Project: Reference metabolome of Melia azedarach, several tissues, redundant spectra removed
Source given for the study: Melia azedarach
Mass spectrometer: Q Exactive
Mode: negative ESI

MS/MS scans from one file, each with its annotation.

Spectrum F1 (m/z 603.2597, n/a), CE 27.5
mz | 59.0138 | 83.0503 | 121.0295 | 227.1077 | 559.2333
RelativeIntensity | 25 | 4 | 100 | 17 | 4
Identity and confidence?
Likely formula C35H40O9 ([M-H]-, ion C35H39O9-). Class: Prenol lipids. Confidence 0.94.
Peaks:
  m/z 59.0138 C2H3O2-
  m/z 121.0295 C7H5O2-
  m/z 227.1077 C15H15O2-

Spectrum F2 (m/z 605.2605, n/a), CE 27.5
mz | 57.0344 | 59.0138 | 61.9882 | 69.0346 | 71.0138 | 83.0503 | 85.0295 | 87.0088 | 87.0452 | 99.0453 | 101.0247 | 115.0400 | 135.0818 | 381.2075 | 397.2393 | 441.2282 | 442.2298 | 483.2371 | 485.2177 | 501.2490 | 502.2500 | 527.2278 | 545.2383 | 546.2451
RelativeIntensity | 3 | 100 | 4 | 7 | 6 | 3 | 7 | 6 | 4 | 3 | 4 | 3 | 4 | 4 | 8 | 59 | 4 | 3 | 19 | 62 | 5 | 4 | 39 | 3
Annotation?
Composition C31H41O12-; not identified further. Confidence 1.00.
Peaks:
  m/z 59.0138 C2H3O2-
  m/z 69.0346 C4H5O-
  m/z 71.0138 C3H3O2-
  m/z 85.0295 C4H5O2-
  m/z 87.0088 C3H3O3-
  m/z 87.0452 C4H7O2-
  m/z 397.2393 C25H33O4-
  m/z 441.2282 C26H33O6-

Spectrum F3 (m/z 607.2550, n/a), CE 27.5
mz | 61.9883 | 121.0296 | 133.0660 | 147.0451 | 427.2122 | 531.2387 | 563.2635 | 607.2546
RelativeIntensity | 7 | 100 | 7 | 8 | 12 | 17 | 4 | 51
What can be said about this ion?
Likely formula C34H40O10 ([M-H]-, ion C34H39O10-). Class: Prenol lipids. Confidence 0.97.
Peaks:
  m/z 121.0296 C7H5O2-
  m/z 133.0660 C9H9O-
  m/z 147.0451 C9H7O2-
  m/z 531.2387 C32H35O7- (loss of C2H4O3)
  m/z 607.2546 C34H39O10- precursor
Candidates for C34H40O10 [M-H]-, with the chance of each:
  COC(=O)CC1C2(C)C3=C(C)C(C4=CC(=O)OC4O)CC3OC2C2OCC3(C)C(O)CC(OC(=O)c4ccccc4)C1(C)C23 (in silico) 10%
  none of these 90%

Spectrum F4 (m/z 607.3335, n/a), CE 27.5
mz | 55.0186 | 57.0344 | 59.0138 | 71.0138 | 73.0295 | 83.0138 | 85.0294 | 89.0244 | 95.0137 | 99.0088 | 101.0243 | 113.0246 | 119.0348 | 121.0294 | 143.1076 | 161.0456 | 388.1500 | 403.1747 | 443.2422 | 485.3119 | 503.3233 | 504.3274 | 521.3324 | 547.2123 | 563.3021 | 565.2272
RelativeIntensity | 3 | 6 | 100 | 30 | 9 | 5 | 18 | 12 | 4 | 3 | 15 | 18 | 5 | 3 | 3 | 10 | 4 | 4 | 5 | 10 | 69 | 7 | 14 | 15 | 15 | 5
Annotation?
Likely formula C29H52O13 ([M-H]-, ion C29H51O13-). Confidence 0.91.
Peaks:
  m/z 57.0344 C3H5O-
  m/z 59.0138 C2H3O2-
  m/z 71.0138 C3H3O2-
  m/z 73.0295 C3H5O2-
  m/z 83.0138 C4H3O2-
  m/z 85.0294 C4H5O2-
  m/z 89.0244 C3H5O3-
  m/z 101.0243 C4H5O3-
  m/z 113.0246 C5H5O3-
  m/z 119.0348 C4H7O4-
  m/z 161.0456 C6H9O5-
  m/z 485.3119 C26H45O8-
  m/z 503.3233 C26H47O9-

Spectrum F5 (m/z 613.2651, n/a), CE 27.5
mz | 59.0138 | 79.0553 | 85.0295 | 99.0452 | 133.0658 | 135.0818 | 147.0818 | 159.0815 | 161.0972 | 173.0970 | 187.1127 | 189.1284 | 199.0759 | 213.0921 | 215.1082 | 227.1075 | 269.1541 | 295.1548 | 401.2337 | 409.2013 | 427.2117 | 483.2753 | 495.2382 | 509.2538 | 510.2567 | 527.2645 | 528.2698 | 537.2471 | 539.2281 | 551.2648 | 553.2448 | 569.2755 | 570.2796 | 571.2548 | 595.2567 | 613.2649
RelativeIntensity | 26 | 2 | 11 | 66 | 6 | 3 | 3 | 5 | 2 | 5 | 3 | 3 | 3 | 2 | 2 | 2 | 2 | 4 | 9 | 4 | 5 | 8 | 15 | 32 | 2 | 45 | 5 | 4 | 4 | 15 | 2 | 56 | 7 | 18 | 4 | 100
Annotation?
Likely formula C33H42O11 ([M-H]-, ion C33H41O11-). Confidence 0.99.
Peaks:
  m/z 59.0138 C2H3O2-
  m/z 85.0295 C4H5O2-
  m/z 99.0452 C5H7O2-
  m/z 133.0658 C9H9O-
  m/z 135.0818 C9H11O-
  m/z 147.0818 C10H11O-
  m/z 159.0815 C11H11O-
  m/z 173.0970 C12H13O-
  m/z 187.1127 C13H15O-
  m/z 189.1284 C13H17O-
  m/z 401.2337 C24H33O5-
  m/z 483.2753 C29H39O6-
  m/z 551.2648 C32H39O8- (loss of CH2O3)
  m/z 569.2755 C32H41O9- (loss of CO2)
  m/z 571.2548 C31H39O10- (loss of C2H2O)
  m/z 595.2567 C33H39O10- (loss of H2O)
  m/z 613.2649 C33H41O11- precursor

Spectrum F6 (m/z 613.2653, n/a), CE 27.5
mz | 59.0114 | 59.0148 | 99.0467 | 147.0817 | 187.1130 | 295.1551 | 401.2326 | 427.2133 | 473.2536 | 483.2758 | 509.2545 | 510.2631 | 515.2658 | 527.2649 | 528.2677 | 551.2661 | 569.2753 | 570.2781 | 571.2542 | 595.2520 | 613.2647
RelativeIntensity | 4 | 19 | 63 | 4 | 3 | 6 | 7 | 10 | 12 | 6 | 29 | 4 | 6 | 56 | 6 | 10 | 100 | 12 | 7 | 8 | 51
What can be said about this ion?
Likely formula C33H42O11 ([M-H]-, ion C33H41O11-). Confidence 0.98.
Peaks:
  m/z 59.0148 C2H3O2-
  m/z 295.1551 C16H23O5-
  m/z 427.2133 C25H31O6-
  m/z 483.2758 C29H39O6-
  m/z 509.2545 C30H37O7-
  m/z 515.2658 C29H39O8- (loss of C4H2O3)
  m/z 527.2649 C30H39O8- (loss of C3H2O3)
  m/z 551.2661 C32H39O8- (loss of CH2O3)
  m/z 569.2753 C32H41O9- (loss of CO2)
  m/z 613.2647 C33H41O11- precursor

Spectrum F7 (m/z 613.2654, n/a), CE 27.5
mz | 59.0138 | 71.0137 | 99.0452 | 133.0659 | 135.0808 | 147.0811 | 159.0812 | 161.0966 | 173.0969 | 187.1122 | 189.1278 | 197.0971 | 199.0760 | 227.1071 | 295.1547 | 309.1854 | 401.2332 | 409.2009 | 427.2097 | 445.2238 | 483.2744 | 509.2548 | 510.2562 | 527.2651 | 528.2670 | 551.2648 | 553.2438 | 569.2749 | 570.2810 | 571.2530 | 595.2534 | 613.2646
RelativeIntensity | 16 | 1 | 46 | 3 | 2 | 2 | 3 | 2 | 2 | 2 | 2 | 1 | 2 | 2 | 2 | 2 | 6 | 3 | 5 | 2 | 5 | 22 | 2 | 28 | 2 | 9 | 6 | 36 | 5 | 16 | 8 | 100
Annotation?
Composition C33H41O11-; not identified further. Confidence 1.00.
Peaks:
  m/z 59.0138 C2H3O2-
  m/z 99.0452 C5H7O2-
  m/z 133.0659 C9H9O-
  m/z 147.0811 C10H11O-
  m/z 159.0812 C11H11O-
  m/z 173.0969 C12H13O-
  m/z 401.2332 C24H33O5-
  m/z 509.2548 C30H37O7-
  m/z 527.2651 C30H39O8- (loss of C3H2O3)
  m/z 551.2648 C32H39O8- (loss of CH2O3)
  m/z 613.2646 C33H41O11- precursor

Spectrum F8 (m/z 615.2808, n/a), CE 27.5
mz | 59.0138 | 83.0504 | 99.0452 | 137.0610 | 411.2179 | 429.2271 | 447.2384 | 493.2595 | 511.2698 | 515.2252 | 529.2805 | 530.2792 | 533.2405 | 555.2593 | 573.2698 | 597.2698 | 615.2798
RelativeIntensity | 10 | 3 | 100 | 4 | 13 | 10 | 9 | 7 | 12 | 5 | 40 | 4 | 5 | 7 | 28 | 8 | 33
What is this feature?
Likely formula C33H44O11 ([M-H]-, ion C33H43O11-). Confidence 0.97.
Peaks:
  m/z 59.0138 C2H3O2-
  m/z 99.0452 C5H7O2-
  m/z 411.2179 C25H31O5-
  m/z 493.2595 C30H37O6-
  m/z 511.2698 C30H39O7-
  m/z 529.2805 C30H41O8- (loss of C3H2O3)
  m/z 533.2405 C28H37O10- (loss of C5H6O)
  m/z 615.2798 C33H43O11- precursor

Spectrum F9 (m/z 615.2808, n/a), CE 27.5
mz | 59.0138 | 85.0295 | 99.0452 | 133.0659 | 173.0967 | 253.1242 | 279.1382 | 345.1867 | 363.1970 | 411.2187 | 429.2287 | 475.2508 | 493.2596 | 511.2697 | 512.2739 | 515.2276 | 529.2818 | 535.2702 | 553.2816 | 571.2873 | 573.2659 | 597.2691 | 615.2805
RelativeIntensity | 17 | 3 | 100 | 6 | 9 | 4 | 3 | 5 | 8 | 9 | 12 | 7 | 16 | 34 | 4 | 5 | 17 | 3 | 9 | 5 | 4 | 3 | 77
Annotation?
Likely formula C33H44O11 ([M-H]-, ion C33H43O11-). Confidence 0.98.
Peaks:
  m/z 59.0138 C2H3O2-
  m/z 99.0452 C5H7O2-
  m/z 133.0659 C9H9O-
  m/z 173.0967 C12H13O-
  m/z 345.1867 C24H25O2-
  m/z 363.1970 C24H27O3-
  m/z 411.2187 C25H31O5-
  m/z 429.2287 C25H33O6-
  m/z 475.2508 C30H35O5-
  m/z 493.2596 C30H37O6-
  m/z 529.2818 C30H41O8- (loss of C3H2O3)
  m/z 553.2816 C32H41O8- (loss of CH2O3)
  m/z 615.2805 C33H43O11- precursor

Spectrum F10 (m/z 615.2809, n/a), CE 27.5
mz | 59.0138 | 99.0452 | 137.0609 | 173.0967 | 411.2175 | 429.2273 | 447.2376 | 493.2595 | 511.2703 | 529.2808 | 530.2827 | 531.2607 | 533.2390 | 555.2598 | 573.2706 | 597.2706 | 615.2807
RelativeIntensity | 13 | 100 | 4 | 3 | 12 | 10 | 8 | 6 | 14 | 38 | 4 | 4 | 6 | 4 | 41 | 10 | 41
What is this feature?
Likely formula C33H44O11 ([M-H]-, ion C33H43O11-). Confidence 0.97.
Peaks:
  m/z 59.0138 C2H3O2-
  m/z 99.0452 C5H7O2-
  m/z 411.2175 C25H31O5-
  m/z 493.2595 C30H37O6-
  m/z 511.2703 C30H39O7-
  m/z 529.2808 C30H41O8- (loss of C3H2O3)
  m/z 533.2390 C28H37O10- (loss of C5H6O)
  m/z 555.2598 C31H39O9- (loss of C2H4O2)
  m/z 573.2706 C31H41O10- (loss of C2H2O)
  m/z 597.2706 C33H41O10- (loss of H2O)
  m/z 615.2807 C33H43O11- precursor

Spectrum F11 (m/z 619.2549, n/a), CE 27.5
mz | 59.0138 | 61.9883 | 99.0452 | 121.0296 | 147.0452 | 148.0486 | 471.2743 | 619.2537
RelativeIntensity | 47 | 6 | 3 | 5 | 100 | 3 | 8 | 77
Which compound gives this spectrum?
Likely formula C35H40O10 ([M-H]-, ion C35H39O10-). Class: Prenol lipids. Confidence 0.98.
Peaks:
  m/z 59.0138 C2H3O2-
  m/z 121.0296 C7H5O2-
  m/z 147.0452 C9H7O2-
  m/z 619.2537 C35H39O10- precursor

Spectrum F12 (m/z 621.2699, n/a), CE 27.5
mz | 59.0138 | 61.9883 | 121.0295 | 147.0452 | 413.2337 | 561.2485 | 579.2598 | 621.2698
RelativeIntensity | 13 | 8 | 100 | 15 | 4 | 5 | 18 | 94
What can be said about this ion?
Likely formula C35H42O10 ([M-H]-, ion C35H41O10-). Class: Prenol lipids. Confidence 0.97.
Peaks:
  m/z 59.0138 C2H3O2-
  m/z 121.0295 C7H5O2-
  m/z 147.0452 C9H7O2-
  m/z 413.2337 C25H33O5-
  m/z 579.2598 C33H39O9- (loss of C2H2O)
  m/z 621.2698 C35H41O10- precursor

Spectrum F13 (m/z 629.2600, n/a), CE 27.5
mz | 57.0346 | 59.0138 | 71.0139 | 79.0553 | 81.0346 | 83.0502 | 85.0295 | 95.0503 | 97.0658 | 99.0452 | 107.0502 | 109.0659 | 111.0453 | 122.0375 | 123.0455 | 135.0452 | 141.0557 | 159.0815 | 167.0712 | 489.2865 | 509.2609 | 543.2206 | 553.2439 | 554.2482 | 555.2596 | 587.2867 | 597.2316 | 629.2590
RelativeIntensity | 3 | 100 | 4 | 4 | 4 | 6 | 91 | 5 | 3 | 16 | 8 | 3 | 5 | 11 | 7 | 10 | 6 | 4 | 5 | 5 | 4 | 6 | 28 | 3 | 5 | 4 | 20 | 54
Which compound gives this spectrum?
Likely formula C33H42O12 ([M-H]-, ion C33H41O12-). Confidence 0.95.
Peaks:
  m/z 59.0138 C2H3O2-
  m/z 71.0139 C3H3O2-
  m/z 79.0553 C6H7-
  m/z 83.0502 C5H7O-
  m/z 85.0295 C4H5O2-
  m/z 95.0503 C6H7O-
  m/z 99.0452 C5H7O2-
  m/z 107.0502 C7H7O-
  m/z 111.0453 C6H7O2-
  m/z 122.0375 C7H6O2-•
  m/z 123.0455 C7H7O2-
  m/z 135.0452 C8H7O2-
  m/z 141.0557 C7H9O3-
  m/z 167.0712 C9H11O3-
  m/z 555.2596 C31H39O9- (loss of C2H2O3)
  m/z 629.2590 C33H41O12- precursor

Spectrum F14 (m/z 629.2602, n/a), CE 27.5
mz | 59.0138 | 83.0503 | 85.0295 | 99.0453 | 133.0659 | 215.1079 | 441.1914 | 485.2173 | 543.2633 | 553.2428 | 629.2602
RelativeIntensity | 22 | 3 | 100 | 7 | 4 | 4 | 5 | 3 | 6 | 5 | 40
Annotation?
Likely formula C33H42O12 ([M-H]-, ion C33H41O12-). Confidence 0.98.
Peaks:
  m/z 59.0138 C2H3O2-
  m/z 85.0295 C4H5O2-
  m/z 99.0453 C5H7O2-
  m/z 133.0659 C9H9O-
  m/z 543.2633 C30H39O9- (loss of C3H2O3)
  m/z 629.2602 C33H41O12- precursor

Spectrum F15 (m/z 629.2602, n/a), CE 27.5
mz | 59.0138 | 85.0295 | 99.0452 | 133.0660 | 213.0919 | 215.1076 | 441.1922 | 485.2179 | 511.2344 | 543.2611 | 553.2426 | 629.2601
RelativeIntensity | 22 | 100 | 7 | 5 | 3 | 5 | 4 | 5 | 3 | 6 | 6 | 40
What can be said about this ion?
Likely formula C33H42O12 ([M-H]-, ion C33H41O12-). Confidence 0.98.
Peaks:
  m/z 59.0138 C2H3O2-
  m/z 85.0295 C4H5O2-
  m/z 99.0452 C5H7O2-
  m/z 133.0660 C9H9O-
  m/z 215.1076 C14H15O2-
  m/z 441.1922 C25H29O7-
  m/z 485.2179 C27H33O8-
  m/z 543.2611 C30H39O9- (loss of C3H2O3)
  m/z 629.2601 C33H41O12- precursor

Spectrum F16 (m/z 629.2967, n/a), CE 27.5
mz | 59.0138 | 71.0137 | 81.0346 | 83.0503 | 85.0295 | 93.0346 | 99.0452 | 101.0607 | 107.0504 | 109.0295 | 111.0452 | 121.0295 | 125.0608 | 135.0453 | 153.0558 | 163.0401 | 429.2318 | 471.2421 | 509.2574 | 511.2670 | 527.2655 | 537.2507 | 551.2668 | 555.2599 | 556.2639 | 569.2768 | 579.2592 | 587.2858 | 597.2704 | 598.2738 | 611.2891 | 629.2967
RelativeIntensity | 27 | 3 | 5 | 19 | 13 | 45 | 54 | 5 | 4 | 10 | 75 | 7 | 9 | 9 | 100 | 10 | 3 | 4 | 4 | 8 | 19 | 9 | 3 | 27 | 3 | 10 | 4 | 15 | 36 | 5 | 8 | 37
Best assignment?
Composition C34H45O11-; not identified further. Confidence 0.98.
Peaks:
  m/z 59.0138 C2H3O2-
  m/z 81.0346 C5H5O-
  m/z 83.0503 C5H7O-
  m/z 85.0295 C4H5O2-
  m/z 93.0346 C6H5O-
  m/z 99.0452 C5H7O2-
  m/z 101.0607 C5H9O2-
  m/z 107.0504 C7H7O-
  m/z 109.0295 C6H5O2-
  m/z 111.0452 C6H7O2-
  m/z 121.0295 C7H5O2-
  m/z 125.0608 C7H9O2-
  m/z 135.0453 C8H7O2-
  m/z 153.0558 C8H9O3-
  m/z 163.0401 C9H7O3-
  m/z 509.2574 C30H37O7-
  m/z 527.2655 C30H39O8-
  m/z 537.2507 C31H37O8- (loss of C3H8O3)
  m/z 555.2599 C31H39O9- (loss of C3H6O2)
  m/z 569.2768 C32H41O9- (loss of C2H4O2)
  m/z 587.2858 C32H43O10- (loss of C2H2O)
  m/z 597.2704 C33H41O10- (loss of CH4O)
  m/z 611.2891 C34H43O10- (loss of H2O)
  m/z 629.2967 C34H45O11- precursor

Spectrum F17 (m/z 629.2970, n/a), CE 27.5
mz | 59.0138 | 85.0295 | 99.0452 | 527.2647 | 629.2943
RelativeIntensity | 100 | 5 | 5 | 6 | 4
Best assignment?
Composition C34H45O11-; not identified further. Confidence 0.97.
Peaks:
  m/z 59.0138 C2H3O2-
  m/z 85.0295 C4H5O2-
  m/z 99.0452 C5H7O2-
  m/z 527.2647 C30H39O8-
  m/z 629.2943 C34H45O11- precursor
Candidates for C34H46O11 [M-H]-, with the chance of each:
  C=C1OC23OC2C(C)C2C(C(O)C4C5C(O)C(=O)C6CC7OC7C(OC(C)=O)C6(C)C5C(C)C(OC(C)=O)C42C)C3(C)C1(C)O 7%
  CC(=O)OC1CC2C3C4OC4C4(O)CC5OC5C(OC(C)=O)C4(C)C3CC(OC(C)=O)C2(C)C1C(C)C1CC(C)=C(C)C(=O)O1 (in silico) 3%
  none of these 90%

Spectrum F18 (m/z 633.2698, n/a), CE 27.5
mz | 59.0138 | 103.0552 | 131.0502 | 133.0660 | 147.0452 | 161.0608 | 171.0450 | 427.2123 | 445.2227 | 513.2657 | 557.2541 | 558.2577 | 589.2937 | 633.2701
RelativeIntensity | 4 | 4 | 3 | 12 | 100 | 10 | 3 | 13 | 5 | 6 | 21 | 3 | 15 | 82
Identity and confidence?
Likely formula C36H42O10 ([M-H]-, ion C36H41O10-). Class: Prenol lipids. Confidence 0.98.
Peaks:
  m/z 103.0552 C8H7-
  m/z 133.0660 C9H9O-
  m/z 147.0452 C9H7O2-
  m/z 161.0608 C10H9O2-
  m/z 427.2123 C25H31O6-
  m/z 513.2657 C33H37O5-
  m/z 633.2701 C36H41O10- precursor
Candidates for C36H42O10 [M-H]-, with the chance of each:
  COC(=O)CC1C2(C)C3=C(C)C(C4=CC(O)OC4=O)CC3OC2C2OCC3(C)C(O)CC(OC(=O)C=Cc4ccccc4)C1(C)C23 15%
  none of these 85%
